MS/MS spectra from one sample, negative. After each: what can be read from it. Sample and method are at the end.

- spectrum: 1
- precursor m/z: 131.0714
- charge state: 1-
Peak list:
44.9982 : 38 CHO2- (loss of C5H10O)
55.0190 : 31 C3H3O- (loss of C3H8O2)
57.0347 : 54 C3H5O- (loss of C3H6O2)
85.0296 : 181 C4H5O2- (loss of C2H6O)
85.0659 : 731 C5H9O- (loss of CH2O2)
113.0247 : 37
131.0715 : 999 precursor
Interpretation: The ion is C6H11O3-. Retention 161 s. Energy setting: 77.

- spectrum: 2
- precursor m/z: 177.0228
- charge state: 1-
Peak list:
44.9982 : 223 CHO2-
57.0347 : 145 C3H5O-
59.0138 : 274 C2H3O2-
61.9886 : 111
71.0139 : 293 C3H3O2-
72.9931 : 999 C2HO3-
75.0089 : 278 C2H3O3-
85.0296 : 273 C4H5O2- (loss of C2H4O2S)
87.0088 : 511 C3H3O3- (loss of C3H6OS)
94.9808 : 106 CH3O3S- (loss of C5H6O)
99.0088 : 204 C4H3O3- (loss of C2H6OS)
117.0196 : 112 C4H5O4- (loss of C2H4S)
129.0194 : 235 C5H5O4- (loss of CH4S)
177.0226 : 529 precursor
Interpretation: The ion is C6H9O4S-. Retention 171 s. Energy setting: 77.

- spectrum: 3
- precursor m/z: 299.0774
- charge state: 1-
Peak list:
59.0139 : 109 C2H3O2-
61.9884 : 82
71.0141 : 49 C3H3O2-
85.0297 : 49 C4H5O2-
87.0088 : 50 C3H3O3-
89.0246 : 82 C3H5O3-
121.0296 : 999 C7H5O2-
137.9870 : 60
Interpretation: Tentative composition C13H15O8-. Retention 145 s. Energy setting: 77.
Possible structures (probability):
- [(2R,3S,4S)-3,4,5-trihydroxyoxolan-2-yl]methyl benzoate, O=C(OCC1OC(O)C(O)C1O)c1ccccc1 as [M+HCOO]- (0.18)
- [(3R,4R,5R)-2,4,5-trihydroxyoxan-3-yl] benzoate, O=C(OC1C(O)OCC(O)C1O)c1ccccc1 as [M+HCOO]- (0.06)
- [(3R,4R,5R,6R)-4,5,6-trihydroxyoxan-3-yl] benzoate, O=C(OC1COC(O)C(O)C1O)c1ccccc1 as [M+HCOO]- (0.06)
- [(2R,3R,5S,6R)-1,2,3,4,5,6-hexahydroxycyclohexyl] benzoate, O=C(OC1(O)C(O)C(O)C(O)C(O)C1O)c1ccccc1 as [M-H]- (0.04)
- O=C(OC1(O)OC(CO)C(O)C(O)C1O)c1ccccc1 as [M-H]- (0.04)
- not listed (0.62)

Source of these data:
Sample origin: Mus musculus
Mass spectrometer: Thermo orbitrap exploris 240
Time: 2 h
Material: differentiated brown adipocytes
Treatment: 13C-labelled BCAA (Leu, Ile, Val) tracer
Genotype: MBC knockout
This injection: chromatography: HILIC; ACQUITY UPLC BEH Amide (100 × 2.1mm, 1.7um); Cell
Data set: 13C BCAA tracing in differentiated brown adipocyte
